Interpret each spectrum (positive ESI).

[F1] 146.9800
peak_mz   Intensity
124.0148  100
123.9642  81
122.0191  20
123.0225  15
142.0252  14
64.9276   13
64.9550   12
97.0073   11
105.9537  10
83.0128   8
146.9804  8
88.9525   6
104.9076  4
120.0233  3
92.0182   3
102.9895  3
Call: Unassigned. RT = 5.1 min

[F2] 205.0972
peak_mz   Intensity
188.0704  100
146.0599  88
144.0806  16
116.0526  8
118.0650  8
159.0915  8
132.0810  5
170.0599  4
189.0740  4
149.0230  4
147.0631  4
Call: C11H12N2O2, seen as [M+H]+. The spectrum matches Tryptophan, NC(Cc1c[nH]c2ccccc12)C(=O)O (MSI level 2). Ambiguous: O=C(O)CNCc1c[nH]c2ccccc12 fits too. Belongs to Organoheterocyclic compounds / Indoles and derivatives. RT = 1.4 min.
Assigned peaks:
  118.0650 C8H8N+ loss of C3H5NO2
  132.0810 C9H10N+ loss of C2H3NO2
  144.0806 C10H10N+ loss of CH3NO2
  146.0599 C9H8NO+ loss of C2H5NO
  159.0915 C10H11N2+ loss of CH2O2
  170.0599 C11H8NO+ loss of H2O + NH3
  188.0704 C11H10NO2+ loss of NH3

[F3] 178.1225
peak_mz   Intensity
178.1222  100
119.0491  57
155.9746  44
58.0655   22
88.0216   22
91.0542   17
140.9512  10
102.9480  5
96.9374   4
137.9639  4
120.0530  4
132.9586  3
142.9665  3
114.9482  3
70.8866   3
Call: Ion formula C11H16NO+; adduct and structure open. Confidence 1.00. RT = 3.9 min.
Assigned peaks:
  58.0655 C3H8N+
  91.0542 C7H7+ loss of C4H9NO
  119.0491 C8H7O+ loss of C3H9N
  178.1222 C11H16NO+ (precursor)
Candidates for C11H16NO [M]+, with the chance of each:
  trimethyl(phenacyl)azanium, C[N+](C)(C)CC(=O)c1ccccc1 (23%)
  (3-formylphenyl)methyl-trimethylazanium, C[N+](C)(C)Cc1cccc(C=O)c1 (18%)
  (2-formylphenyl)methyl-trimethylazanium, C[N+](C)(C)Cc1ccccc1C=O (17%)
  (4-formylphenyl)methyl-trimethylazanium, C[N+](C)(C)Cc1ccc(C=O)cc1 (4%)
  none of these (38%)

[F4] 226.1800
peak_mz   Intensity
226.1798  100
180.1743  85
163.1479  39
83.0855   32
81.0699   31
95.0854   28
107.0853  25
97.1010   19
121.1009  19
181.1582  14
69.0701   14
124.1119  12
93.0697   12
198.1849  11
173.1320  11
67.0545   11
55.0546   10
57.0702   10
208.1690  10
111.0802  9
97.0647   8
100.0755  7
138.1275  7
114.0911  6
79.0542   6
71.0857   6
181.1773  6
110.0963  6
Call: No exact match. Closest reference: FA 13:1;O2 ([M+H-H2O]+ 227.1642), shifted by -0.9840 (+HN -O). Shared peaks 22, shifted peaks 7. Ion formula C13H24NO2+. Suggests O replaced by NH (such as acid to amide). The scaffold is a hypothesis. RT = 5.4 min.
Assigned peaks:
  55.0546 C4H7+
  57.0702 C4H9+
  67.0545 C5H7+
  69.0701 C5H9+
  71.0857 C5H11+
  79.0542 C6H7+
  81.0699 C6H9+
  83.0855 C6H11+
  93.0697 C7H9+
  95.0854 C7H11+
  97.0647 C6H9O+
  97.1010 C7H13+
  100.0755 C5H10NO+
  107.0853 C8H11+
  110.0963 C7H12N+
  111.0802 C7H11O+
  114.0911 C6H12NO+
  121.1009 C9H13+
  124.1119 C8H14N+
  138.1275 C9H16N+ loss of C4H8O2
  163.1479 C12H19+ loss of CH5NO2
  180.1743 C12H22N+ loss of CH2O2
  181.1582 C12H21O+ loss of CH3NO
  226.1798 C13H24NO2+ (precursor)

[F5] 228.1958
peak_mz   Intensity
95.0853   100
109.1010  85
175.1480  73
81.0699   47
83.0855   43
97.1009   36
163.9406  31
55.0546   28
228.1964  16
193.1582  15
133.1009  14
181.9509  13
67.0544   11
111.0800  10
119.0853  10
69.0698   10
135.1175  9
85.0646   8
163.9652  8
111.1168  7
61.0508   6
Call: Ion formula C13H26NO2+; adduct and structure open. Confidence 1.00. RT = 5.7 min.
Assigned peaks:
  55.0546 C4H7+
  67.0544 C5H7+
  69.0698 C5H9+
  81.0699 C6H9+
  83.0855 C6H11+
  85.0646 C5H9O+
  95.0853 C7H11+
  97.1009 C7H13+
  109.1010 C8H13+
  111.0800 C7H11O+
  111.1168 C8H15+
  119.0853 C9H11+
  133.1009 C10H13+ loss of C3H13NO2
  135.1175 C10H15+ loss of C3H11NO2
  175.1480 C13H19+ loss of 2 H2O + NH3
  193.1582 C13H21O+ loss of H2O + NH3
  228.1964 C13H26NO2+ (precursor)

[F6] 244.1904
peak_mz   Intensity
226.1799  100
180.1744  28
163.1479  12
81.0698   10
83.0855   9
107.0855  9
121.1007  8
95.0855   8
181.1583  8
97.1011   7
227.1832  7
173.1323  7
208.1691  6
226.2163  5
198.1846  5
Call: C13H26NO3+; most likely C13H25NO3 as [M+H]+. No structure assigned. Likely class: Fatty Acyls. Confidence 0.98. RT = 5.5 min.
Assigned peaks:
  81.0698 C6H9+
  83.0855 C6H11+
  95.0855 C7H11+
  97.1011 C7H13+
  107.0855 C8H11+
  121.1007 C9H13+
  163.1479 C12H19+ loss of CH7NO3
  173.1323 C13H17+ loss of H9NO3
  180.1744 C12H22N+ loss of CH2O2 + H2O
  181.1583 C12H21O+ loss of CH5NO2
  198.1846 C12H24NO+ loss of CH2O2
  208.1691 C13H22NO+ loss of 2 H2O
  226.1799 C13H24NO2+ loss of H2O
Candidates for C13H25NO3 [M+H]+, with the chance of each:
  13-amino-13-oxotridecanoic acid, NC(=O)CCCCCCCCCCCC(=O)O (in silico) (21%)
  none of these (79%)

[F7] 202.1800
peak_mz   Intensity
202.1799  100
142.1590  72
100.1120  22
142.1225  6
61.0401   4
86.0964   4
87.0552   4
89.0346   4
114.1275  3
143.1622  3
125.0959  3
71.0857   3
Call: C11H24NO2+; most likely C11H23NO2 as [M+H]+. No structure assigned. Confidence 0.99. RT = 3.4 min.
Assigned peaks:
  86.0964 C5H12N+
  100.1120 C6H14N+
  114.1275 C7H16N+ loss of C4H8O2
  125.0959 C8H13O+ loss of C3H11NO
  142.1225 C8H16NO+ loss of C3H8O
  142.1590 C9H20N+ loss of C2H4O2
  202.1799 C11H24NO2+ (precursor)

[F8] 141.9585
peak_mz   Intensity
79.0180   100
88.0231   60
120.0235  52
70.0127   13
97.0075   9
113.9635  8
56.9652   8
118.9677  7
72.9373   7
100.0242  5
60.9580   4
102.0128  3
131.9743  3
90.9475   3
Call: Unassigned. RT = 4.3 min

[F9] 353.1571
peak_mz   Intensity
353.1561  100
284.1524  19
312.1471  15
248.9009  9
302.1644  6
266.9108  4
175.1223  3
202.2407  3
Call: No annotation. RT = 5.8 min

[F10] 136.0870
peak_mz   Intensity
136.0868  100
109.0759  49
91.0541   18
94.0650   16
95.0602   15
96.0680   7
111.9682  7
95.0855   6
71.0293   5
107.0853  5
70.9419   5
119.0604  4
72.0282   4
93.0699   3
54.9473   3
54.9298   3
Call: Ion formula C7H10N3+; adduct and structure open. Confidence 1.00. RT = 6.0 min.
Assigned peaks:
  94.0650 C6H8N+ loss of CH2N2
  95.0602 C5H7N2+ loss of C2H3N
  109.0759 C6H9N2+ loss of HCN
  119.0604 C7H7N2+ loss of NH3
  136.0868 C7H10N3+ (precursor)

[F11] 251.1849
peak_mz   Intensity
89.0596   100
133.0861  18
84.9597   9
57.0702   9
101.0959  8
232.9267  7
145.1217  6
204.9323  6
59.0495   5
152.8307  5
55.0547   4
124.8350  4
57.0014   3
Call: Formula C12H26O5, ion [M+H]+. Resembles Tetraethyleneglycol monobutyl ether (CCCCOCCOCCOCCOCCO) but not peak for peak; possibly an isomer. RT = 4.7 min.
Assigned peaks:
  55.0547 C4H7+
  57.0702 C4H9+
  59.0495 C3H7O+
  89.0596 C4H9O2+
  101.0959 C6H13O+
  133.0861 C6H13O3+
  145.1217 C8H17O2+

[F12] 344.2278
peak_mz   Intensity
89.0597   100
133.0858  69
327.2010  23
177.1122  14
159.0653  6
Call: [M+NH4]+ of C14H30O8: heptaethylene glycol, OCCOCCOCCOCCOCCOCCOCCO. Likely class: Organooxygen compounds. Confidence 0.95. RT = 3.5 min.
Assigned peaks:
  89.0597 C4H9O2+
  133.0858 C6H13O3+
  159.0653 C7H11O4+
  177.1122 C8H17O4+
  327.2010 C14H31O8+ loss of NH3
Candidates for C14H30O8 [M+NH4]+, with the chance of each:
  heptaethylene glycol, OCCOCCOCCOCCOCCOCCOCCO (95%)
  none of these (5%)

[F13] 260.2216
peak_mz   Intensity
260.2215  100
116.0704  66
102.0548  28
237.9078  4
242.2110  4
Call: C14H30NO3+; most likely C14H29NO3 as [M+H]+. No structure assigned. Confidence 0.90. RT = 5.3 min.
Assigned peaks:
  102.0548 C4H8NO2+
  116.0704 C5H10NO2+
  242.2110 C14H28NO2+ loss of H2O
  260.2215 C14H30NO3+ (precursor)

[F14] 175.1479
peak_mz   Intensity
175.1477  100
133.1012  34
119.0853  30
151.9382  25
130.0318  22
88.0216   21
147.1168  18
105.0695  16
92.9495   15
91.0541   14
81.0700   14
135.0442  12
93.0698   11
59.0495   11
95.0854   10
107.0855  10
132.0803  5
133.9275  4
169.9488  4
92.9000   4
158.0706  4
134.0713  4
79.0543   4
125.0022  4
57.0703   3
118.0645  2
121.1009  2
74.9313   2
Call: Ion formula C13H19+; adduct and structure open. Confidence 1.00. RT = 5.8 min.
Assigned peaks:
  57.0703 C4H9+
  79.0543 C6H7+ loss of C7H12
  81.0700 C6H9+ loss of C7H10
  91.0541 C7H7+ loss of C6H12
  93.0698 C7H9+ loss of C6H10
  95.0854 C7H11+ loss of C6H8
  105.0695 C8H9+ loss of C5H10
  107.0855 C8H11+ loss of C5H8
  119.0853 C9H11+ loss of C4H8
  121.1009 C9H13+ loss of C4H6
  133.1012 C10H13+ loss of C3H6
  147.1168 C11H15+ loss of C2H4
  175.1477 C13H19+ (precursor)

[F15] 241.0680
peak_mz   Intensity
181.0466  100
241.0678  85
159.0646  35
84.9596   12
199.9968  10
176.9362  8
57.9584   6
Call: [M+Na]+ of C9H14O6: triacetin, CC(=O)OCC(COC(C)=O)OC(C)=O, or an isomer much like it. Confidence 0.93. RT = 0.6 min.
Assigned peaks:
  159.0646 C7H11O4+ loss of C2H3NaO2
  181.0466 C7H10NaO4+ loss of C2H4O2
  241.0678 C9H14NaO6+ (precursor)
Candidates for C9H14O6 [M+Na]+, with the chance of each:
  triacetin, CC(=O)OCC(COC(C)=O)OC(C)=O (45%)
  none of these (55%)

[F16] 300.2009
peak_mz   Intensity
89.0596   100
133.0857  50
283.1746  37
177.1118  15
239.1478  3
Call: [M+NH4]+ of C12H26O7: Hexaethylene glycol, OCCOCCOCCOCCOCCOCCO. Likely class: Organooxygen compounds. Confidence 0.95. RT = 3.1 min.
Assigned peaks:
  89.0596 C4H9O2+
  133.0857 C6H13O3+
  283.1746 C12H27O7+ loss of NH3
Candidates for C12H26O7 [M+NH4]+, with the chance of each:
  Hexaethylene glycol, OCCOCCOCCOCCOCCOCCO (95%)
  none of these (5%)

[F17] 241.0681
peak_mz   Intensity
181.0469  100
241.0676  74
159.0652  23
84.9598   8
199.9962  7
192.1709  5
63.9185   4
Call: [M+Na]+ of C9H14O6: triacetin, CC(=O)OCC(COC(C)=O)OC(C)=O, or an isomer much like it. Confidence 0.94. RT = 1.1 min.
Assigned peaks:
  159.0652 C7H11O4+ loss of C2H3NaO2
  181.0469 C7H10NaO4+ loss of C2H4O2
  241.0676 C9H14NaO6+ (precursor)
Candidates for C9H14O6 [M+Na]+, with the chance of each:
  triacetin, CC(=O)OCC(COC(C)=O)OC(C)=O (45%)
  none of these (55%)

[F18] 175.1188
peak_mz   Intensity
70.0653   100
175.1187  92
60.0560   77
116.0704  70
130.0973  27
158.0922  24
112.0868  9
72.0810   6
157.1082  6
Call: [M+H]+, C6H14N4O2, N=C(N)NCCCC(N)C(=O)O, Arginine [level 2]. Belongs to Carboxylic acids and derivatives. RT = 0.3 min.
Assigned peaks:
  70.0653 C4H8N+
  72.0810 C4H10N+
  112.0868 C5H10N3+ loss of CH5NO2
  116.0704 C5H10NO2+ loss of CH5N3
  130.0973 C5H12N3O+ loss of CH3NO
  157.1082 C6H13N4O+ loss of H2O
  158.0922 C6H12N3O2+ loss of NH3
  175.1187 C6H15N4O2+ (precursor)

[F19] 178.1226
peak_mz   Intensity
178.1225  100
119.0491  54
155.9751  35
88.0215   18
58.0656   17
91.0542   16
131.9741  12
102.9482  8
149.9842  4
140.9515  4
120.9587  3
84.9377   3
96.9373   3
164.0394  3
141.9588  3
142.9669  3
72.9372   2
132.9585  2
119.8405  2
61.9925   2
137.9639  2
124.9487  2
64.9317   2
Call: Ion formula C11H16NO+; adduct and structure open. Confidence 1.00. RT = 3.4 min.
Assigned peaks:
  58.0656 C3H8N+
  91.0542 C7H7+ loss of C4H9NO
  119.0491 C8H7O+ loss of C3H9N
  178.1225 C11H16NO+ (precursor)
Candidates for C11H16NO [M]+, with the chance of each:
  trimethyl(phenacyl)azanium, C[N+](C)(C)CC(=O)c1ccccc1 (23%)
  (3-formylphenyl)methyl-trimethylazanium, C[N+](C)(C)Cc1cccc(C=O)c1 (18%)
  (2-formylphenyl)methyl-trimethylazanium, C[N+](C)(C)Cc1ccccc1C=O (17%)
  (4-formylphenyl)methyl-trimethylazanium, C[N+](C)(C)Cc1ccc(C=O)cc1 (4%)
  none of these (38%)

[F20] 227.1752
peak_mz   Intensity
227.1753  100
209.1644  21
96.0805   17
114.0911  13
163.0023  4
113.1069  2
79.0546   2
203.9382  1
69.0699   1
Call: Ion formula C12H23N2O2+; adduct and structure open. Confidence 0.99. RT = 1.5 min.
Assigned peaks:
  69.0699 C5H9+
  79.0546 C6H7+
  96.0805 C6H10N+
  113.1069 C6H13N2+
  114.0911 C6H12NO+
  209.1644 C12H21N2O+ loss of H2O
  227.1753 C12H23N2O2+ (precursor)

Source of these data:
Source given for the study: food fermentation metagenome
Acquired on: Q Exactive
Study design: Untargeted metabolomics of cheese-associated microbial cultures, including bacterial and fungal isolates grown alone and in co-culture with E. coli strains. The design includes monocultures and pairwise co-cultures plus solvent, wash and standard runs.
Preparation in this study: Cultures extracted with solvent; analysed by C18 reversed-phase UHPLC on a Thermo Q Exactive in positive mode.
Method: C18 RP-UHPLC positive, Q Exactive
Project: cheese cultures - Jan 2018
